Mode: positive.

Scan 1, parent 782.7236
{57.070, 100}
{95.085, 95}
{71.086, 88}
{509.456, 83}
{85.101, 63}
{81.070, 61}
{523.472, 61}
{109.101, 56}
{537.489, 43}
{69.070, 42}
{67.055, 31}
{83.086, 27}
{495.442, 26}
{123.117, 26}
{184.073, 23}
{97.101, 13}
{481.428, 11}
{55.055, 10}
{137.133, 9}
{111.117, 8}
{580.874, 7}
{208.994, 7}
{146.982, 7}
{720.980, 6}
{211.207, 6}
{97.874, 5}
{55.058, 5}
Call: Level 3: TG 45:0 | C48H92O6 | [M+NH4]+. Elutes at 164 s.
Annotated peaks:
  55.055: C4H7+
  57.070: C4H9+
  67.055: C5H7+
  69.070: C5H9+
  71.086: C5H11+
  81.070: C6H9+
  83.086: C6H11+
  85.101: C6H13+
  95.085: C7H11+
  97.101: C7H13+
  109.101: C8H13+
  111.117: C8H15+
  123.117: C9H15+
  137.133: C10H17+
  211.207: C14H27O+
  495.442: C31H59O4+
  509.456: C32H61O4+
  523.472: C33H63O4+
  537.489: C34H65O4+

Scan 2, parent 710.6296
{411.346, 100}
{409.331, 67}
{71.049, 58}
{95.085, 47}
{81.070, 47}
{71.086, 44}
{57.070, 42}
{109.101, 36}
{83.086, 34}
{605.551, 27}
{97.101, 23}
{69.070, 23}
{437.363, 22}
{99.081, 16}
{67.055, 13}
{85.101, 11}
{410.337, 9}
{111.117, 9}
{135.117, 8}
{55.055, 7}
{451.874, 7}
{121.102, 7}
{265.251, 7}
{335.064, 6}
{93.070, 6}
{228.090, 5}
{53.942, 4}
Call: Ion formula probably C43H84NO6+. Elutes at 228 s.
Annotated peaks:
  55.055: C4H7+
  57.070: C4H9+
  67.055: C5H7+
  69.070: C5H9+
  71.049: C4H7O+
  71.086: C5H11+
  81.070: C6H9+
  83.086: C6H11+
  85.101: C6H13+
  93.070: C7H9+
  95.085: C7H11+
  97.101: C7H13+
  99.081: C6H11O+
  109.101: C8H13+
  111.117: C8H15+
  121.102: C9H13+
  135.117: C10H15+
  409.331: C25H45O4+
  411.346: C25H47O4+
  437.363: C27H49O4+
  605.551: C39H73O4+

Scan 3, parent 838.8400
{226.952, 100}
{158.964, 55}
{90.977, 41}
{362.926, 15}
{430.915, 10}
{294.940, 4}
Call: Not annotated. Elutes at 350 s.

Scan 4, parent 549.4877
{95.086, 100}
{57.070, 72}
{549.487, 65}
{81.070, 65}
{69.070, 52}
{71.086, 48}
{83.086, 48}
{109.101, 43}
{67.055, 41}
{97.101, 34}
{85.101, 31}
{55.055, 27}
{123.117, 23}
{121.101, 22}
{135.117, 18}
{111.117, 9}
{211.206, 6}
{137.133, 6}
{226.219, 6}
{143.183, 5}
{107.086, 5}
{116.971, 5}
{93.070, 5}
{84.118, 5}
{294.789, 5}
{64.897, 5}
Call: The ion is C35H65O4+. Class: Glycerolipids. (p = 1.00). Elutes at 647 s.
Annotated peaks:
  55.055: C4H7+
  57.070: C4H9+
  67.055: C5H7+
  69.070: C5H9+
  71.086: C5H11+
  81.070: C6H9+
  83.086: C6H11+
  85.101: C6H13+
  93.070: C7H9+
  95.086: C7H11+
  97.101: C7H13+
  107.086: C8H11+
  109.101: C8H13+
  111.117: C8H15+
  121.101: C9H13+
  123.117: C9H15+
  135.117: C10H15+
  137.133: C10H17+
  211.206: C14H27O+
  549.487: C35H65O4+ (precursor)

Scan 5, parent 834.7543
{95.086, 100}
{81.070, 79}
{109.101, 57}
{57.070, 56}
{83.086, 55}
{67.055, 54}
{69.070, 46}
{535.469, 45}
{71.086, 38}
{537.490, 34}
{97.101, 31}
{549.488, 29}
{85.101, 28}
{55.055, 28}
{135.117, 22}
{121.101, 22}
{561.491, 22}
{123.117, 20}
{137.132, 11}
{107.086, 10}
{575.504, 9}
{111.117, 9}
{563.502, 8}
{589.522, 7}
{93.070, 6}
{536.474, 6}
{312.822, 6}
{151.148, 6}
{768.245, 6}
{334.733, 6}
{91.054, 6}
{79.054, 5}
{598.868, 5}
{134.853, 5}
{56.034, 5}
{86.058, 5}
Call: triacylglycerol; TG 49:2; C52H96O6; [M+NH4]+. Only the total of carbons and double bonds is known. Elutes at 166 s.
Annotated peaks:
  55.055: C4H7+
  57.070: C4H9+
  67.055: C5H7+
  69.070: C5H9+
  71.086: C5H11+
  79.054: C6H7+
  81.070: C6H9+
  83.086: C6H11+
  85.101: C6H13+
  91.054: C7H7+
  93.070: C7H9+
  95.086: C7H11+
  97.101: C7H13+
  107.086: C8H11+
  109.101: C8H13+
  111.117: C8H15+
  121.101: C9H13+
  123.117: C9H15+
  135.117: C10H15+
  137.132: C10H17+
  151.148: C11H19+
  537.490: C34H65O4+
  549.488: C35H65O4+
  563.502: C36H67O4+
  575.504: C37H67O4+

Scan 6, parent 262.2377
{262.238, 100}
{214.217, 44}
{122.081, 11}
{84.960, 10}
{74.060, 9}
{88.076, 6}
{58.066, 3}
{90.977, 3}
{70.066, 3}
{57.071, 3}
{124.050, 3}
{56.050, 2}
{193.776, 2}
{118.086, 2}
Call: The ion is C14H32NO3+. Class: Organonitrogen compounds. (p = 0.94). Elutes at 135 s.
Possible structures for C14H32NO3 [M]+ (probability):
  CCCCCCCCCC[N+](O)(CCO)CCO (in silico) (15%)
  something else (85%)
Annotated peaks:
  56.050: C3H6N+
  57.071: C4H9+
  58.066: C3H8N+
  70.066: C4H8N+
  74.060: C3H8NO+
  88.076: C4H10NO+
  118.086: C5H12NO2+
  122.081: C4H12NO3+
  214.217: C13H28NO+ loss of CH4O2
  262.238: C14H32NO3+ (precursor)

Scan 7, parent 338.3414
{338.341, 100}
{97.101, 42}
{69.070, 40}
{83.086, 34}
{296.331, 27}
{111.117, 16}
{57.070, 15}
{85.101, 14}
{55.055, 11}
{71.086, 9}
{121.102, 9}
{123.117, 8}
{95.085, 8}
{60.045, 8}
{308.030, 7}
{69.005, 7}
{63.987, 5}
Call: The ion is C22H44NO+. (p = 1.00). Elutes at 637 s.
Annotated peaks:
  55.055: C4H7+
  57.070: C4H9+
  60.045: C2H6NO+
  69.070: C5H9+
  71.086: C5H11+
  83.086: C6H11+
  85.101: C6H13+
  95.085: C7H11+
  97.101: C7H13+
  111.117: C8H15+
  121.102: C9H13+
  123.117: C9H15+
  296.331: C20H42N+ loss of C2H2O
  338.341: C22H44NO+ (precursor)

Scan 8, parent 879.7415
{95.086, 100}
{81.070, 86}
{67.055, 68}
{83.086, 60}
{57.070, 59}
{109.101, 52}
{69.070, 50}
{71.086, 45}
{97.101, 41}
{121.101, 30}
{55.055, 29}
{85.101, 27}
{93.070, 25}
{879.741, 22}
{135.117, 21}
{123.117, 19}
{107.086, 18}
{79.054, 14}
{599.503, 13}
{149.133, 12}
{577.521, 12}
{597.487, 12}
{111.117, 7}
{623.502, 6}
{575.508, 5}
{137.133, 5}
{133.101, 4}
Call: Likely formula C55H100O6 ([M+Na]+, ion C55H100NaO6+). (p = 0.90). Elutes at 677 s.
Annotated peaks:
  55.055: C4H7+
  57.070: C4H9+
  67.055: C5H7+
  69.070: C5H9+
  71.086: C5H11+
  79.054: C6H7+
  81.070: C6H9+
  83.086: C6H11+
  85.101: C6H13+
  93.070: C7H9+
  95.086: C7H11+
  97.101: C7H13+
  107.086: C8H11+
  109.101: C8H13+
  111.117: C8H15+
  121.101: C9H13+
  123.117: C9H15+
  133.101: C10H13+
  135.117: C10H15+
  137.133: C10H17+
  149.133: C11H17+
  577.521: C37H69O4+
  623.502: C39H68NaO4+
  879.741: C55H100NaO6+ (precursor)

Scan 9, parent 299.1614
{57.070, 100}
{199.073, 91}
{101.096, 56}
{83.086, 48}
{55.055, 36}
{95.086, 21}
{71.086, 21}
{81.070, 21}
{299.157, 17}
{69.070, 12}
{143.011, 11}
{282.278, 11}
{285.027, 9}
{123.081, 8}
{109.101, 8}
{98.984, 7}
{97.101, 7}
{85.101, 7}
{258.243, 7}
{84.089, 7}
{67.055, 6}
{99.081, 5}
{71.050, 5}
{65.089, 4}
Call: The ion is C12H28O6P+. (p = 0.91). Elutes at 160 s.
Annotated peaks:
  55.055: C4H7+
  57.070: C4H9+
  67.055: C5H7+
  69.070: C5H9+
  71.050: C4H7O+
  71.086: C5H11+
  81.070: C6H9+
  83.086: C6H11+
  85.101: C6H13+
  95.086: C7H11+
  97.101: C7H13+
  98.984: H4O4P+
  99.081: C6H11O+
  101.096: C6H13O+
  109.101: C8H13+
  123.081: C8H11O+
  143.011: C2H8O5P+
  199.073: C6H16O5P+

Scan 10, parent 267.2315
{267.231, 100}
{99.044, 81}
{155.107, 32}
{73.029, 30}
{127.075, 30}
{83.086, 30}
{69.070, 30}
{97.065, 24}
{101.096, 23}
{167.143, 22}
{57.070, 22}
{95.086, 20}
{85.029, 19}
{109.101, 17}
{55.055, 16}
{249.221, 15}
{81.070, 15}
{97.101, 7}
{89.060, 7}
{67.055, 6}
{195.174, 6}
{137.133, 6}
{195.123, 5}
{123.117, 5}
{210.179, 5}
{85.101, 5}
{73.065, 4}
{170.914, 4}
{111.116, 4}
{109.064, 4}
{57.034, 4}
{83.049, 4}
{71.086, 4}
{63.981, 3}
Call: The ion is C17H31O2+. (p = 0.99). Elutes at 169 s.
Annotated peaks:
  55.055: C4H7+
  57.034: C3H5O+
  57.070: C4H9+
  67.055: C5H7+
  69.070: C5H9+
  71.086: C5H11+
  73.029: C3H5O2+
  73.065: C4H9O+
  81.070: C6H9+
  83.049: C5H7O+
  83.086: C6H11+
  85.029: C4H5O2+
  85.101: C6H13+
  95.086: C7H11+
  97.065: C6H9O+
  97.101: C7H13+
  99.044: C5H7O2+
  101.096: C6H13O+
  109.064: C7H9O+
  109.101: C8H13+
  111.116: C8H15+
  123.117: C9H15+
  127.075: C7H11O2+
  137.133: C10H17+
  155.107: C9H15O2+
  167.143: C11H19O+
  195.174: C13H23O+ loss of C4H8O
  249.221: C17H29O+ loss of H2O
  267.231: C17H31O2+ (precursor)

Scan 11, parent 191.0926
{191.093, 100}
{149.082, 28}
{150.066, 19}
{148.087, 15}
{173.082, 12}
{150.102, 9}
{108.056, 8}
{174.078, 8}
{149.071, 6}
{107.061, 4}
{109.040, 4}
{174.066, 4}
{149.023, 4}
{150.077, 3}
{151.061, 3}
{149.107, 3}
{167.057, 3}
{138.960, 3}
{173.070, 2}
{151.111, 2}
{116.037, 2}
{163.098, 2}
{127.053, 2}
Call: The ion is C9H11N4O+. (p = 0.99). Elutes at 177 s.
Annotated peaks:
  107.061: C6H7N2+ loss of C3H4N2O
  108.056: C5H6N3+ loss of C4H5NO
  109.040: C5H5N2O+ loss of C4H6N2
  148.087: C8H10N3+ loss of HNCO
  149.071: C8H9N2O+ loss of CH2N2
  149.082: C7H9N4+ loss of C2H2O
  150.066: C7H8N3O+ loss of C2H3N
  151.061: C6H7N4O+ loss of C3H4
  163.098: C8H11N4+ loss of CO
  173.082: C9H9N4+ loss of H2O
  174.066: C9H8N3O+ loss of NH3
  191.093: C9H11N4O+ (precursor)

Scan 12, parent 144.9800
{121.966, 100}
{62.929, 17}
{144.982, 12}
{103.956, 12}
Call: No confident match or formula. Elutes at 678 s.

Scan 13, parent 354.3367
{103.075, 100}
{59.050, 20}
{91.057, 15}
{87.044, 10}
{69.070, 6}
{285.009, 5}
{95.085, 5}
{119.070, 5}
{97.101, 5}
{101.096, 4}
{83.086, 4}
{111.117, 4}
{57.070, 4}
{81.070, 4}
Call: The ion is C22H44NO2+. (p = 0.99). Elutes at 658 s.
Annotated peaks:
  57.070: C4H9+
  59.050: C3H7O+
  69.070: C5H9+
  81.070: C6H9+
  83.086: C6H11+
  87.044: C4H7O2+
  95.085: C7H11+
  97.101: C7H13+
  101.096: C6H13O+
  103.075: C5H11O2+
  111.117: C8H15+

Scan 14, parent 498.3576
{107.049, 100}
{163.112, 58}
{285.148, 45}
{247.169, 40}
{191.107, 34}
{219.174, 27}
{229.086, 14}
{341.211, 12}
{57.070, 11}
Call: The ion is C31H48NO4+. (p = 0.98). Elutes at 178 s.
Annotated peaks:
  57.070: C4H9+
  107.049: C7H7O+
  163.112: C11H15O+
  191.107: C12H15O2+
  219.174: C15H23O+
  229.086: C14H13O3+
  247.169: C16H23O2+
  285.148: C18H21O3+
  341.211: C22H29O3+

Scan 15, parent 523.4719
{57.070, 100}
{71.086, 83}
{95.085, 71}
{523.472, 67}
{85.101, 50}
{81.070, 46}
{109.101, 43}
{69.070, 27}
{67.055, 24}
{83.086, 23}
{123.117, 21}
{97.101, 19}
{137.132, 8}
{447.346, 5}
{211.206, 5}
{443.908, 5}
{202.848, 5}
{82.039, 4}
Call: The ion is C33H63O4+. (p = 1.00). Elutes at 169 s.
Annotated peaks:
  57.070: C4H9+
  67.055: C5H7+
  69.070: C5H9+
  71.086: C5H11+
  81.070: C6H9+
  83.086: C6H11+
  85.101: C6H13+
  95.085: C7H11+
  97.101: C7H13+
  109.101: C8H13+
  123.117: C9H15+
  137.132: C10H17+
  211.206: C14H27O+
  523.472: C33H63O4+ (precursor)

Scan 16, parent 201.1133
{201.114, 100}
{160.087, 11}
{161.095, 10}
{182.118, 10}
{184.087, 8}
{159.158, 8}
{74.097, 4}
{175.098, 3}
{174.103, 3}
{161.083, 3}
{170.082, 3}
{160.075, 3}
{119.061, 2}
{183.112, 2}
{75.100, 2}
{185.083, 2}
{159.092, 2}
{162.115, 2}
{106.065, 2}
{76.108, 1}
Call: The ion is C11H13N4+. (p = 0.98). Elutes at 186 s.
Annotated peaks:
  106.065: C7H8N+ loss of C4H5N3
  119.061: C7H7N2+ loss of C4H6N2
  159.092: C10H11N2+ loss of CH2N2
  160.075: C8H8N4+•
  160.087: C9H10N3+ loss of C2H3N
  161.083: C8H9N4+ loss of C3H4
  161.095: C9H11N3+•
  174.103: C10H12N3+ loss of HCN
  175.098: C9H11N4+ loss of C2H2
  184.087: C11H10N3+ loss of NH3
  185.083: C10H9N4+ loss of CH4
  201.114: C11H13N4+ (precursor)

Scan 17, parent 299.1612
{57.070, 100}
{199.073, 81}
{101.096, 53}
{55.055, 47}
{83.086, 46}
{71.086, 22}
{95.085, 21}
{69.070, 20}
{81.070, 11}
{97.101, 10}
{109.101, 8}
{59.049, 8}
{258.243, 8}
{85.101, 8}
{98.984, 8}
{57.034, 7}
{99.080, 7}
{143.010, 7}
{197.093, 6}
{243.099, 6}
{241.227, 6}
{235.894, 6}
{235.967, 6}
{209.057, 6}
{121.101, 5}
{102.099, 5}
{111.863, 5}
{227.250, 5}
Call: The ion is C12H28O6P+. Class: Organic phosphoric acids and derivatives. (p = 0.91). Elutes at 641 s.
Annotated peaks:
  55.055: C4H7+
  57.034: C3H5O+
  57.070: C4H9+
  59.049: C3H7O+
  69.070: C5H9+
  71.086: C5H11+
  81.070: C6H9+
  83.086: C6H11+
  85.101: C6H13+
  95.085: C7H11+
  97.101: C7H13+
  98.984: H4O4P+
  99.080: C6H11O+
  101.096: C6H13O+
  109.101: C8H13+
  121.101: C9H13+
  143.010: C2H8O5P+
  199.073: C6H16O5P+
  243.099: C8H20O6P+ loss of C4H8

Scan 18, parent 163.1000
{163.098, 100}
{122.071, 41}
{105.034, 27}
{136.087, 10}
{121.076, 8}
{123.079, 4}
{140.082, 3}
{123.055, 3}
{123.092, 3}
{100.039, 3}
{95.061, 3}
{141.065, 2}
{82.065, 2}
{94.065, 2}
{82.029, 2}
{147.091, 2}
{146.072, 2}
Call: The ion is C8H11N4+. (p = 0.92). Elutes at 178 s.
Annotated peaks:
  82.065: C5H8N+ loss of C3H3N3
  94.065: C6H8N+ loss of C2H3N3
  95.061: C5H7N2+ loss of C3H4N2
  121.076: C7H9N2+ loss of CH2N2
  122.071: C6H8N3+ loss of C2H3N
  123.079: C6H9N3+•
  123.092: C7H11N2+ loss of CN2
  136.087: C7H10N3+ loss of HCN
  146.072: C8H8N3+ loss of NH3
  163.098: C8H11N4+ (precursor)

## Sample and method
Mass spectrometer: Q Exactive
This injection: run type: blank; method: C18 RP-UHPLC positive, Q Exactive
Data set: cheese cultures - Jan 2018
Accession: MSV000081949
